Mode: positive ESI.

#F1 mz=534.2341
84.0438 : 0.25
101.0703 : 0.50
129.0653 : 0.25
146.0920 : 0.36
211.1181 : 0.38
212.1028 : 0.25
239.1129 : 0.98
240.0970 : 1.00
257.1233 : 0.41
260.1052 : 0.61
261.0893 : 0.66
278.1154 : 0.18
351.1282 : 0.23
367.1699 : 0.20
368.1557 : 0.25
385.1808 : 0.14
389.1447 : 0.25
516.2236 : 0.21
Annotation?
C20H36N7O8S+; most likely C20H35N7O8S as [M+H]+. No structure assigned. Likely class: Polypeptides. Confidence 0.99. It comes off at 63 s.
Fragment ions: 84.0438: C4H6NO+ | 101.0703: C4H9N2O+ | 129.0653: C5H9N2O2+ | 146.0920: C5H12N3O2+ | 211.1181: C9H15N4O2+ | 212.1028: C9H14N3O3+ | 239.1129: C10H15N4O3+ | 240.0970: C10H14N3O4+ | 257.1233: C10H17N4O4+ | 367.1699: C15H23N6O5+ | 385.1808: C15H25N6O6+ | 389.1447: C18H21N4O6+
Chance of each structure for C20H35N7O8S [M+H]+: CSCCC(NC(=O)C(CCC(N)=O)NC(=O)C(CCC(N)=O)NC(=O)C(N)CCC(N)=O)C(=O)O (in silico): 0.19 | not listed: 0.81

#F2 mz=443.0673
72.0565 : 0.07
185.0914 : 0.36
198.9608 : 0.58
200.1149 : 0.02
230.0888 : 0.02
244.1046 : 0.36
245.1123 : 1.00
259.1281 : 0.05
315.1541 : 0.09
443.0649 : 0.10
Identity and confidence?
Not annotated. It comes off at 173 s.

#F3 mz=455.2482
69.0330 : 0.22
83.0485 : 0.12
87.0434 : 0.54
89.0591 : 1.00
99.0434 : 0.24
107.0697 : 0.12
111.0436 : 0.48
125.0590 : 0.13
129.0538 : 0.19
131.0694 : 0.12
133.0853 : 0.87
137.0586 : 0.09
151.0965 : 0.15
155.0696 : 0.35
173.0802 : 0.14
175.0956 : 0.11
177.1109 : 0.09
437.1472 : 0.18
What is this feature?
The ion is C20H39O11+. Confidence 0.94. It comes off at 204 s.
Fragment ions: 69.0330: C4H5O+ | 83.0485: C5H7O+ | 87.0434: C4H7O2+ | 89.0591: C4H9O2+ | 99.0434: C5H7O2+ | 107.0697: C4H11O3+ | 111.0436: C6H7O2+ | 125.0590: C7H9O2+ | 129.0538: C6H9O3+ | 131.0694: C6H11O3+ | 133.0853: C6H13O3+ | 137.0586: C8H9O2+ | 151.0965: C6H15O4+ | 155.0696: C8H11O3+ | 173.0802: C8H13O4+ | 175.0956: C8H15O4+ | 177.1109: C8H17O4+

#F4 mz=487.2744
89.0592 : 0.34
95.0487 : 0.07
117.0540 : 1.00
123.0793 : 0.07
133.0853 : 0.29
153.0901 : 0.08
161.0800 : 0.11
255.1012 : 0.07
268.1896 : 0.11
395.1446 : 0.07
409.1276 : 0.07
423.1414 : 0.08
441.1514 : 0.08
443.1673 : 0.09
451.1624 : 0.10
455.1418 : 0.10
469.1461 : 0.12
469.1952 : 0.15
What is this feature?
C21H43O12+; most likely C21H42O12 as [M+H]+. No structure assigned. Confidence 0.92. It comes off at 261 s.
Fragment ions: 89.0592: C4H9O2+ | 95.0487: C6H7O+ | 117.0540: C5H9O3+ | 123.0793: C8H11O+ | 133.0853: C6H13O3+ | 153.0901: C9H13O2+ | 161.0800: C7H13O4+ | 255.1012: C16H15O3+
Chance of each structure for C21H42O12 [M+H]+: COC(=O)COCCOCCOCCOCCOCCOCCOCCOCCOCCO: 0.26 | O=C(O)CCOCCOCCOCCOCCOCCOCCOCCOCCOCCO: 0.08 | not listed: 0.66

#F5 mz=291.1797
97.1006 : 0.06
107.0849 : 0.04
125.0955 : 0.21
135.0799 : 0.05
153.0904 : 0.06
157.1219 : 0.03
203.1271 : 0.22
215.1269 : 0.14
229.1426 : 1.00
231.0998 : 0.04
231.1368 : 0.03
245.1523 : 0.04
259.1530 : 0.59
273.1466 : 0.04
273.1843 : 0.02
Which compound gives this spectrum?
C14H27O6+; most likely C14H26O6 as [M+H]+. No structure assigned. Confidence 0.98. It comes off at 391 s.
Fragment ions: 97.1006: C7H13+ | 107.0849: C8H11+ | 125.0955: C8H13O+ | 135.0799: C9H11O+ | 153.0904: C9H13O2+ | 203.1271: C10H19O4+ loss of C4H8O2 | 215.1269: C11H19O4+ loss of C3H8O2 | 229.1426: C12H21O4+ loss of C2H6O2 | 259.1530: C13H23O5+ loss of CH4O

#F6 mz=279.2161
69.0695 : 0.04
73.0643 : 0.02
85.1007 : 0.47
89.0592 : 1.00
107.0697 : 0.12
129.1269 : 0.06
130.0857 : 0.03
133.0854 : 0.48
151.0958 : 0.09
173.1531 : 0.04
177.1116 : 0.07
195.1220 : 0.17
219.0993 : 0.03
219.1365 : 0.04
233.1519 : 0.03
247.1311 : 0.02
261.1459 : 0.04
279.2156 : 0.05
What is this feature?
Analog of Tetraethyleneglycol monobutyl ether (CCCCOCCOCCOCCOCCO); mass difference +28.0313, +C2H4. Likely C14H30O5, observed as [M+H]+. The link is tentative. It comes off at 419 s.
Fragment ions: 73.0643: C4H9O+ | 85.1007: C6H13+ | 89.0592: C4H9O2+ | 107.0697: C4H11O3+ | 129.1269: C8H17O+ | 133.0854: C6H13O3+ | 151.0958: C6H15O4+ | 173.1531: C10H21O2+ | 177.1116: C8H17O4+ | 195.1220: C8H19O5+ loss of C6H12 | 279.2156: C14H31O5+ precursor

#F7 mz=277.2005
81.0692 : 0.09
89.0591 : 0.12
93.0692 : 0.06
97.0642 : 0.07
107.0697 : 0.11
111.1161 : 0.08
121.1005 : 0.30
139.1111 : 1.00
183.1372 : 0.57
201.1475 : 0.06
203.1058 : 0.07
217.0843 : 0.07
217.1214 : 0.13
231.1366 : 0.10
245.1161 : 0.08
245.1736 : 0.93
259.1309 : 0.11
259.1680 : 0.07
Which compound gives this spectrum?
C14H29O5+; most likely C14H28O5 as [M+H]+. No structure assigned. Likely class: Fatty Acyls. Confidence 0.97. It comes off at 421 s.
Fragment ions: 81.0692: C6H9+ | 89.0591: C4H9O2+ | 93.0692: C7H9+ | 97.0642: C6H9O+ | 107.0697: C4H11O3+ | 111.1161: C8H15+ | 121.1005: C9H13+ | 139.1111: C9H15O+ | 183.1372: C11H19O2+ loss of C3H10O3 | 201.1475: C11H21O3+ loss of C3H8O2 | 245.1736: C13H25O4+ loss of CH4O

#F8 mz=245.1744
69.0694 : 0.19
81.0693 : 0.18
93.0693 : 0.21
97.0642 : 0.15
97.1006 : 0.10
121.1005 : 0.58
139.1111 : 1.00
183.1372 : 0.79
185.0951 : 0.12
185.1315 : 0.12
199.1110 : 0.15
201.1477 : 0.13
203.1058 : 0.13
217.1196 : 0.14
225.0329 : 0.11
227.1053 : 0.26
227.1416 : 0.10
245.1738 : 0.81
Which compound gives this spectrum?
The ion is C13H25O4+. Confidence 1.00. It comes off at 422 s.
Fragment ions: 69.0694: C5H9+ | 81.0693: C6H9+ | 93.0693: C7H9+ | 97.0642: C6H9O+ | 97.1006: C7H13+ | 121.1005: C9H13+ | 139.1111: C9H15O+ | 183.1372: C11H19O2+ loss of C2H6O2 | 201.1477: C11H21O3+ loss of C2H4O | 245.1738: C13H25O4+ precursor

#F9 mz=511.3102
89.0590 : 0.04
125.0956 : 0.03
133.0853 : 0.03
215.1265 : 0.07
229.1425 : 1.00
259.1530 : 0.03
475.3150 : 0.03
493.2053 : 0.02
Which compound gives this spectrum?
The ion is C24H47O11+. Confidence 0.96. It comes off at 424 s.
Fragment ions: 89.0590: C4H9O2+ | 215.1265: C11H19O4+ | 229.1425: C12H21O4+

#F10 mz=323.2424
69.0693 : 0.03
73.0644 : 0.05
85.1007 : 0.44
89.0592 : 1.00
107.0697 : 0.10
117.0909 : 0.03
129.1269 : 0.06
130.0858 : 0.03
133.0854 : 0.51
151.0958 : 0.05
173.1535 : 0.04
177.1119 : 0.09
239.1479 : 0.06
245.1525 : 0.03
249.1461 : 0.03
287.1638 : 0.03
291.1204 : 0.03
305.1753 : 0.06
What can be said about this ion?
C16H35O6+; most likely C16H34O6 as [M+H]+. No structure assigned. Likely class: Organooxygen compounds. Confidence 0.97. It comes off at 427 s.
Fragment ions: 73.0644: C4H9O+ | 85.1007: C6H13+ | 89.0592: C4H9O2+ | 107.0697: C4H11O3+ | 129.1269: C8H17O+ | 133.0854: C6H13O3+ | 151.0958: C6H15O4+ | 177.1119: C8H17O4+ | 239.1479: C10H23O6+ loss of C6H12
Chance of each structure for C16H34O6 [M+H]+: 2-[2-[2-[2-(2-hexoxyethoxy)ethoxy]ethoxy]ethoxy]ethanol, CCCCCCOCCOCCOCCOCCOCCO: 0.49 | CC(C)CCCOCCOCCOCCOCCOCCO: 0.13 | CCC(C)CCOCCOCCOCCOCCOCCO: 0.10 | not listed: 0.28

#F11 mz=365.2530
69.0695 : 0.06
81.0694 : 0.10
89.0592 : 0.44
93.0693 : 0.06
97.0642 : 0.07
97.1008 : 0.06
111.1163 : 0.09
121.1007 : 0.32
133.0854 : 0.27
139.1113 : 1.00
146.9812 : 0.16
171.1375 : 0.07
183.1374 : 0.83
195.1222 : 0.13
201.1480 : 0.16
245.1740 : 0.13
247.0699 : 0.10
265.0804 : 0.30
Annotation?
C18H37O7+; most likely C18H36O7 as [M+H]+. No structure assigned. Confidence 0.99. It comes off at 436 s.
Fragment ions: 69.0695: C5H9+ | 81.0694: C6H9+ | 89.0592: C4H9O2+ | 93.0693: C7H9+ | 97.0642: C6H9O+ | 97.1008: C7H13+ | 111.1163: C8H15+ | 121.1007: C9H13+ | 133.0854: C6H13O3+ | 139.1113: C9H15O+ | 171.1375: C10H19O2+ | 183.1374: C11H19O2+ | 195.1222: C8H19O5+ | 201.1480: C11H21O3+ | 245.1740: C13H25O4+

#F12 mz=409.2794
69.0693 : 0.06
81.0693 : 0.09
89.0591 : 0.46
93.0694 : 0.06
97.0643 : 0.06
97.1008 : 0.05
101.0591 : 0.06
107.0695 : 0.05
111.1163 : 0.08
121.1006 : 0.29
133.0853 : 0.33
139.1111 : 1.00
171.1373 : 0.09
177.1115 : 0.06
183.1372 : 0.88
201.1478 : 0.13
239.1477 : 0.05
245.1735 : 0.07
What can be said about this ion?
C20H41O8+; most likely C20H40O8 as [M+H]+. No structure assigned. Confidence 0.99. It comes off at 441 s.
Fragment ions: 69.0693: C5H9+ | 81.0693: C6H9+ | 89.0591: C4H9O2+ | 93.0694: C7H9+ | 97.0643: C6H9O+ | 97.1008: C7H13+ | 101.0591: C5H9O2+ | 107.0695: C4H11O3+ | 111.1163: C8H15+ | 121.1006: C9H13+ | 133.0853: C6H13O3+ | 139.1111: C9H15O+ | 171.1373: C10H19O2+ | 177.1115: C8H17O4+ | 183.1372: C11H19O2+ | 201.1478: C11H21O3+ | 239.1477: C10H23O6+ | 245.1735: C13H25O4+

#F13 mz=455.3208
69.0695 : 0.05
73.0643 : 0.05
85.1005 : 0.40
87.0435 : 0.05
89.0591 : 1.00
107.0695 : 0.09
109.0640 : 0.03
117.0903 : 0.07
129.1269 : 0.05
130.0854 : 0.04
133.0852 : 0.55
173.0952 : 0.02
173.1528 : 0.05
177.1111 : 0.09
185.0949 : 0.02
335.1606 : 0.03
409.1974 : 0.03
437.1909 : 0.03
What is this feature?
C22H47O9+; most likely C22H46O9 as [M+H]+. No structure assigned. Likely class: Organooxygen compounds. Confidence 0.96. It comes off at 443 s.
Fragment ions: 69.0695: C5H9+ | 73.0643: C4H9O+ | 85.1005: C6H13+ | 87.0435: C4H7O2+ | 89.0591: C4H9O2+ | 107.0695: C4H11O3+ | 117.0903: C6H13O2+ | 129.1269: C8H17O+ | 133.0852: C6H13O3+ | 173.1528: C10H21O2+ | 177.1111: C8H17O4+
Chance of each structure for C22H46O9 [M+H]+: CCCCCCOCCOCCOCCOCCOCCOCCOCCOCCO: 0.16 | CCC(C)CCOCCOCCOCCOCCOCCOCCOCCOCCO: 0.04 | not listed: 0.80

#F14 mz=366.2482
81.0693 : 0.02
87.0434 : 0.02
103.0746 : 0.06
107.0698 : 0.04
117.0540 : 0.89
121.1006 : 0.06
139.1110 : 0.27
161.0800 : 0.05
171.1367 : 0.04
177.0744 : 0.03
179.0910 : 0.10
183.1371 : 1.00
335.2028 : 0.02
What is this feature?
C17H36NO7+; most likely C17H32O7 as [M+NH4]+. No structure assigned. Likely class: Carboxylic acids and derivatives. Confidence 0.96. It comes off at 504 s.
Fragment ions: 103.0746: C5H11O2+ | 117.0540: C5H9O3+ | 121.1006: C9H13+ | 139.1110: C9H15O+ | 161.0800: C7H13O4+ | 179.0910: C7H15O5+ | 183.1371: C11H19O2+

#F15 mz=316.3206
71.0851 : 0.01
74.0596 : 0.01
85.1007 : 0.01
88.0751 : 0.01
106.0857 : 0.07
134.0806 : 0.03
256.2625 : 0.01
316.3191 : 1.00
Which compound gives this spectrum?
The ion is C19H42NO2+. Confidence 0.99. It comes off at 505 s.
Fragment ions: 71.0851: C5H11+ | 74.0596: C3H8NO+ | 85.1007: C6H13+ | 88.0751: C4H10NO+ | 106.0857: C4H12NO2+ | 256.2625: C16H34NO+ loss of C3H8O | 316.3191: C19H42NO2+ precursor
Chance of each structure: 2-[2-hydroxyethyl(pentadecyl)amino]ethanol, CCCCCCCCCCCCCCCN(CCO)CCO as [M+H]+: 0.17 | FA 19:0, CCCCCCCCCCCCCCCCCCC(=O)O as [M+NH4]+: 0.11 | Methyl stearate, CCCCCCCCCCCCCCCCCC(=O)OC as [M+NH4]+: 0.07 | not listed: 0.65

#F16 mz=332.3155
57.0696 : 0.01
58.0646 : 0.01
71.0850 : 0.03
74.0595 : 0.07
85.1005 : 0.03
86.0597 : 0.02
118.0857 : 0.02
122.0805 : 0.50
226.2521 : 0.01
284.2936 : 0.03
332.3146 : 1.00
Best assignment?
The ion is C19H42NO3+. Confidence 0.95. It comes off at 519 s.
Fragment ions: 71.0850: C5H11+ | 74.0595: C3H8NO+ | 85.1005: C6H13+ | 118.0857: C5H12NO2+ | 122.0805: C4H12NO3+ | 284.2936: C18H38NO+ loss of CH4O2 | 332.3146: C19H42NO3+ precursor

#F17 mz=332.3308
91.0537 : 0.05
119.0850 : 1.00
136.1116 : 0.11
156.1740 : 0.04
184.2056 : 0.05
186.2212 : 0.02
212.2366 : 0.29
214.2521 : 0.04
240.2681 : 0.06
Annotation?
No annotation. It comes off at 550 s.

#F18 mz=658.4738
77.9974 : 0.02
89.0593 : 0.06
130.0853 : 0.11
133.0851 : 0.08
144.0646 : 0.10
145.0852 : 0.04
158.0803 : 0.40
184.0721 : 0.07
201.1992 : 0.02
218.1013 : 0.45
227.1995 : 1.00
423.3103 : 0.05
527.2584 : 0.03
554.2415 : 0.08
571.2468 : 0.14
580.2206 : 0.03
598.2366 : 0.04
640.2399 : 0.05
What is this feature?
The ion is C32H68NO12+. Confidence 0.95. It comes off at 585 s.
Fragment ions: 89.0593: C4H9O2+ | 133.0851: C6H13O3+ | 158.0803: C7H12NO3+ | 218.1013: C9H16NO5+ | 227.1995: C14H27O2+

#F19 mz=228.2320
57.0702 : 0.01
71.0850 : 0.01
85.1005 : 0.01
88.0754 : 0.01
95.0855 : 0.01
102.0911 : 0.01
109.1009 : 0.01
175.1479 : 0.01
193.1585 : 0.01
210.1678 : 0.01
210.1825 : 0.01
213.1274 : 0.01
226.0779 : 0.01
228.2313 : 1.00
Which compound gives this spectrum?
C14H30NO+; most likely C14H29NO as [M+H]+. No structure assigned. Confidence 0.96. It comes off at 592 s.
Fragment ions: 57.0702: C4H9+ | 71.0850: C5H11+ | 85.1005: C6H13+ | 88.0754: C4H10NO+ | 95.0855: C7H11+ | 102.0911: C5H12NO+ | 109.1009: C8H13+ | 228.2313: C14H30NO+ precursor
Chance of each structure for C14H29NO [M+H]+: Tetradecanamide, CCCCCCCCCCCCCC(N)=O: 0.25 | N-dodecylacetamide, CCCCCCCCCCCCNC(C)=O: 0.10 | NN-Dimethyllauramide, CCCCCCCCCCCC(=O)N(C)C: 0.04 | not listed: 0.61

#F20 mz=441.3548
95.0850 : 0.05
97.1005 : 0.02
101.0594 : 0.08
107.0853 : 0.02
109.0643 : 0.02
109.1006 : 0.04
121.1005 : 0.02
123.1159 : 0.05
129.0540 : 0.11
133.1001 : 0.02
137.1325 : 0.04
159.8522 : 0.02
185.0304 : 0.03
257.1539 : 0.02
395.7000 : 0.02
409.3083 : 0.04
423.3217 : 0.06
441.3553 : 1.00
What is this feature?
C24H50NaO5+; most likely C24H50O5 as [M+Na]+. No structure assigned. Likely class: Organooxygen compounds. Another ion of the same compound would help confirm this. Confidence 0.91. It comes off at 671 s.
Fragment ions: 95.0850: C7H11+ | 97.1005: C7H13+ | 101.0594: C5H9O2+ | 107.0853: C8H11+ | 109.0643: C7H9O+ | 109.1006: C8H13+ | 121.1005: C9H13+ | 123.1159: C9H15+ | 129.0540: C6H9O3+ | 133.1001: C10H13+ | 137.1325: C10H17+ | 441.3553: C24H50NaO5+ precursor

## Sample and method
Source given for the study: environmental samples
Instrument: LTQ Orbitrap Elite
Sample: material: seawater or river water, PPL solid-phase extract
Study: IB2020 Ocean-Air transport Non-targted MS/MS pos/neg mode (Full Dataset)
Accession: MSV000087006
